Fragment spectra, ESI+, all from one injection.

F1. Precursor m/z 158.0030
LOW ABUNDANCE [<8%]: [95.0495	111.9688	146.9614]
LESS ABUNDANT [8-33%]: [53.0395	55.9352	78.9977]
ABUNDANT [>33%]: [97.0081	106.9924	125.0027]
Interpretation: No annotation. RT = 3.5 min

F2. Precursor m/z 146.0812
LESS ABUNDANT [8-33%]: [55.0550 [C4H7+ loss of C2H5NO3]	60.0566	60.0816 [C3H10N+ loss of C3H2O3]	81.0340 [C5H5O+ loss of CH7NO2]	100.0478	104.0710 [C4H10NO2+ loss of C2H2O]	146.0811 [C6H12NO3+ precursor]]
ABUNDANT [>33%]: [84.0450 [C4H6NO+ loss of C2H6O2]	86.0606 [C4H8NO+ loss of C2H4O2]	87.0447 [C4H7O2+ loss of C2H5NO]]
Interpretation: Ion formula C6H12NO3+; adduct and structure open. Estimated probability 1.00. RT = 1.1 min

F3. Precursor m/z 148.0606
LOW ABUNDANCE [<8%]: [56.0504 [C3H6N+ loss of C2H4O4]	148.0608 [C5H10NO4+ precursor]]
LESS ABUNDANT [8-33%]: [85.0485	102.0556 [C4H8NO2+ loss of CH2O2]	130.0501 [C5H8NO3+ loss of H2O]	131.0539]
ABUNDANT [>33%]: [84.0451 [C4H6NO+ loss of CH2O2 + H2O]]
Interpretation: Putatively glutamic acid (C5H9NO4, [M+H]+): NC(CCC(=O)O)C(=O)O. RT = 0.9 min

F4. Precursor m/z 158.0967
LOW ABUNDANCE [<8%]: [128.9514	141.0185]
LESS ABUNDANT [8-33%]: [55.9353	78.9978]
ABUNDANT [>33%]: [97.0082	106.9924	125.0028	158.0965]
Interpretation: No confident match or formula. RT = 4.4 min

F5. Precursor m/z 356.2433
LOW ABUNDANCE [<8%]: [65.0541	188.1723	208.1335 [C12H18NO2+]]
LESS ABUNDANT [8-33%]: [84.0815 [C5H10N+]	87.0449 [C4H7O2+]	226.1441 [C12H20NO3+]	226.1807 [C13H24NO2+]	338.2324]
ABUNDANT [>33%]: [126.0916 [C7H12NO+]	356.2434 [C19H34NO5+ precursor]]
Interpretation: Ion formula C19H34NO5+; adduct and structure open. Estimated probability 0.98. RT = 5.4 min

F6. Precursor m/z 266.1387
LOW ABUNDANCE [<8%]: [60.0817 [C3H10N+]	72.0817 [C4H10N+]	84.0814 [C5H10N+]	86.0972 [C5H12N+]	105.0339 [C7H5O+]]
LESS ABUNDANT [8-33%]: [207.0655 [C11H11O4+ loss of C3H9N]	266.1390 [C14H20NO4+ precursor]]
ABUNDANT [>33%]: [85.0291 [C4H5O2+]]
Interpretation: Ion formula C14H20NO4+; adduct and structure open. Estimated probability 1.00. RT = 4.9 min

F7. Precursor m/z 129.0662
LESS ABUNDANT [8-33%]: [55.0551	56.0140 [C2H2NO+ loss of C3H7NO]	73.0406 [C2H5N2O+ loss of C3H4O]	78.9977]
ABUNDANT [>33%]: [58.0660 [C3H8N+ loss of C2HNO2]	69.0342 [C4H5O+ loss of CH4N2O]	84.0452 [C4H6NO+ loss of CH3NO]	86.0608 [C4H8NO+ loss of HNCO]	97.0081	129.0662 [C5H9N2O2+ precursor]]
Interpretation: Level 2: 5,6-dihydro thymine | C5H8N2O2 | [M+H]+ | CC1CNC(=O)NC1=O No standard was run, so an isomer is possible. RT = 2.0 min

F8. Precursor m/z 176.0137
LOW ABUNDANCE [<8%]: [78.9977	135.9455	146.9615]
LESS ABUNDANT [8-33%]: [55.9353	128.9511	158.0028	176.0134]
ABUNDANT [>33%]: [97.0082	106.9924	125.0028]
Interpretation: Unknown. RT = 3.2 min

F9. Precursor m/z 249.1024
LOW ABUNDANCE [<8%]: [128.0495 [C9H6N+]]
LESS ABUNDANT [8-33%]: [118.0655 [C8H8N+]	146.0602 [C9H8NO+]]
ABUNDANT [>33%]: [132.0445 [C8H6NO+]	249.1024 [C16H13N2O+ precursor]]
Interpretation: C16H13N2O+; most likely C16H12N2O as [M+H]+. No structure assigned. Estimated probability 0.94. RT = 5.1 min.
Ranked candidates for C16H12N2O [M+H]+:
  2-(1H-indol-3-yl)-1,2-dihydroindol-3-one, O=C1c2ccccc2NC1c1c[nH]c2ccccc12 0.33
  3-(1H-indol-3-yl)-1,3-dihydroindol-2-one, OC1=Nc2ccccc2C1c1c[nH]c2ccccc12 (in silico) 0.04
  2-(1H-indol-3-ylmethylideneamino)benzaldehyde, O=Cc1ccccc1N=Cc1c[nH]c2ccccc12 0.04
  something else 0.59

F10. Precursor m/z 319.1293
LESS ABUNDANT [8-33%]: [213.1024 [C13H13N2O+]	226.0740 [C13H10N2O2+•]	229.0974 [C13H13N2O2+ loss of C3H6O3]	240.0882 [C11H14NO5+ loss of C5H5N]	255.1126]
ABUNDANT [>33%]: [241.0973 [C14H13N2O2+ loss of C2H6O3]	256.0966	283.1080 [C16H15N2O3+ loss of 2 H2O]	301.1184	302.1022]
Interpretation: C16H19N2O5+; most likely C16H18N2O5 as [M+H]+. No structure assigned. Estimated probability 0.95. RT = 5.2 min.
Ranked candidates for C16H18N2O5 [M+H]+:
  C=CC1=C(C)C(=O)NC1(O)C=C1NC(=O)C(CCC(=O)O)=C1C 0.19
  C=CC1=C(C)C(=O)NC1=CC1(O)NC(=O)C(CCC(=O)O)=C1C 0.08
  C=CC1=C(C)C(O)(C=C2NC(=O)C(CCC(=O)O)=C2C)NC1=O 0.06
  something else 0.67

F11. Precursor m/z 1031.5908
LOW ABUNDANCE [<8%]: [67.0551 [C5H7+]	105.0704 [C8H9+]	133.1013 [C10H13+]]
LESS ABUNDANT [8-33%]: [81.0707 [C6H9+]	159.1176 [C12H15+]	161.1327 [C12H17+]	319.2423	337.2530	480.2801 [C26H42NO5S+]]
ABUNDANT [>33%]: [126.0223 [C2H8NO3S+]]
Interpretation: Ion formula C52H91N2O14S2+; adduct and structure open. Estimated probability 1.00. RT = 5.7 min.
Ranked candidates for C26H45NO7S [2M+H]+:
  taurohyocholic acid, CC(CCC(=O)NCCS(=O)(=O)O)C1CCC2C3C(O)C(O)C4CC(O)CCC4(C)C3CCC12C 0.30
  something else 0.70

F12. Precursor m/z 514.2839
LESS ABUNDANT [8-33%]: [67.0551 [C5H7+]	105.0704 [C8H9+]	109.1018 [C8H13+]	126.0223 [C2H8NO3S+]	307.2412]
ABUNDANT [>33%]: [81.0706 [C6H9+]	95.0861 [C7H11+]	478.2626 [C26H40NO5S+ loss of 2 H2O]	496.2733 [C26H42NO6S+ loss of H2O]	514.2846 [C26H44NO7S+ precursor]]
Interpretation: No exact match. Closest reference: Taurodeoxycholic acid, CC(CCC(=O)NCCS(=O)(=O)O)C1CCC2C3CCC4CC(O)CCC4(C)C3CC(O)C12C ([M+H]+ 500.3040), shifted by +13.9793 (+O -H2). Ion C26H44NO7S+, neutral C26H43NO7S. Treat the relationship as a lead only. RT = 5.7 min

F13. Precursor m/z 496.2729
LOW ABUNDANCE [<8%]: [145.1015 [C11H13+]	353.2473]
LESS ABUNDANT [8-33%]: [81.0706 [C6H9+]	93.0703 [C7H9+]	95.0862 [C7H11+]	105.0705 [C8H9+]	335.2379 [C24H31O+]	478.2635 [C26H40NO5S+ loss of H2O]]
ABUNDANT [>33%]: [126.0222 [C2H8NO3S+]	496.2727 [C26H42NO6S+ precursor]]
Interpretation: Ion formula C26H42NO6S+; adduct and structure open. Estimated probability 1.00. RT = 5.8 min

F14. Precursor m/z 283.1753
LOW ABUNDANCE [<8%]: [55.0552 [C4H7+]	57.0708 [C4H9+]	67.0549 [C5H7+]	69.0707 [C5H9+]	83.0861 [C6H11+]]
LESS ABUNDANT [8-33%]: [81.0706 [C6H9+]	177.1120 [C8H17O4+]	283.1759 [C12H27O7+ precursor]]
ABUNDANT [>33%]: [89.0603 [C4H9O2+]	133.0861 [C6H13O3+]]
Interpretation: Ion formula C12H27O7+; adduct and structure open. Class: Organooxygen compounds. Estimated probability 1.00. RT = 4.7 min

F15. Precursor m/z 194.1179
LOW ABUNDANCE [<8%]: [107.0494 [C7H7O+ loss of C4H9NO]	108.9612	148.0213]
LESS ABUNDANT [8-33%]: [120.0446 [C7H6NO+ loss of C4H10O]	148.1121 [C10H14N+ loss of CH2O2]	166.0314	170.9732]
ABUNDANT [>33%]: [58.0659 [C3H8N+]	135.0442 [C8H7O2+ loss of C3H9N]	194.1177 [C11H16NO2+ precursor]]
Interpretation: C11H16NO2+; most likely C11H15NO2 as [M+H]+. No structure assigned. Estimated probability 0.92. RT = 4.5 min

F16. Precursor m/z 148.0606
LOW ABUNDANCE [<8%]: [56.0502 [C3H6N+ loss of C2H4O4]]
LESS ABUNDANT [8-33%]: [97.0083	102.0554 [C4H8NO2+ loss of CH2O2]	130.0500 [C5H8NO3+ loss of H2O]]
ABUNDANT [>33%]: [84.0450 [C4H6NO+ loss of CH2O2 + H2O]]
Interpretation: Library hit: glutamic acid; C5H9NO4; [M+H]+; NC(CCC(=O)O)C(=O)O. RT = 1.6 min

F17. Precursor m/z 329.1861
LOW ABUNDANCE [<8%]: [98.9847	186.1130 [C9H16NO3+]	265.0499	279.1914]
LESS ABUNDANT [8-33%]: [70.0297 [C3H4NO+]	71.0864 [C5H11+]	81.0706 [C6H9+]	140.1074 [C8H14NO+]	329.1860 [C19H25N2O3+ precursor]]
ABUNDANT [>33%]: [144.0809 [C10H10N+]]
Interpretation: C19H25N2O3+; most likely C19H24N2O3 as [M+H]+. No structure assigned. Estimated probability 0.93. RT = 6.0 min

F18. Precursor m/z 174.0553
LOW ABUNDANCE [<8%]: [118.0654 [C8H8N+ loss of C2O2]	128.0498 [C9H6N+ loss of CH2O2]	132.0445 [C8H6NO+ loss of C2H2O]]
LESS ABUNDANT [8-33%]: [128.1073	132.0810	132.1021]
ABUNDANT [>33%]: [86.0971	146.0602 [C9H8NO+ loss of CO]]
Interpretation: Ion formula C10H8NO2+; adduct and structure open. Estimated probability 0.99. RT = 5.2 min.
Ranked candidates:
  N-Phenylmaleimide, O=C1C=CC(=O)N1c1ccccc1 as [M+H]+ 0.09
  (2-oxo-2,3-dihydro-1H-indol-3-yl)acetic acid, O=C(O)CC1C(O)=Nc2ccccc21 as [M+H-H2O]+ 0.06
  something else 0.85

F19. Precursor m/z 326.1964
LOW ABUNDANCE [<8%]: [60.0815 [C3H10N+]	158.0054	267.1218]
LESS ABUNDANT [8-33%]: [165.0914 [C10H13O2+]	183.1018 [C10H15O3+]]
ABUNDANT [>33%]: [85.0291 [C4H5O2+]	326.1963 [C17H28NO5+ precursor]]
Interpretation: Fragments are those of a acylcarnitine. Mass fits CAR 10:3;O, C17H27NO5, as [M+H]+. Only the carbons, unsaturation and extra oxygens of the chain are known. RT = 5.7 min

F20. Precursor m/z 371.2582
LESS ABUNDANT [8-33%]: [55.0550 [C4H7+]	81.0705 [C6H9+]	93.0704 [C7H9+]	95.0862 [C7H11+]	105.0703 [C8H9+]	131.0856 [C10H11+]	157.1014 [C12H13+]	159.1169 [C12H15+]]
ABUNDANT [>33%]: [353.2488 [C24H33O2+ loss of H2O]	371.2585 [C24H35O3+ precursor]]
Interpretation: Ion formula C24H35O3+; adduct and structure open. Estimated probability 0.99. RT = 5.7 min

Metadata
Source: Mus musculus
Instrument: Q Exactive
Preparation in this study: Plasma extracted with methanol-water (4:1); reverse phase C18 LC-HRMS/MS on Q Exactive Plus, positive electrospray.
Run details: method: C18 positive, Q Exactive Plus; strain: C57Bl/6j; material: blood plasma; extract: methanol-water (4:1); health: healthy; treatment: control diet
Project: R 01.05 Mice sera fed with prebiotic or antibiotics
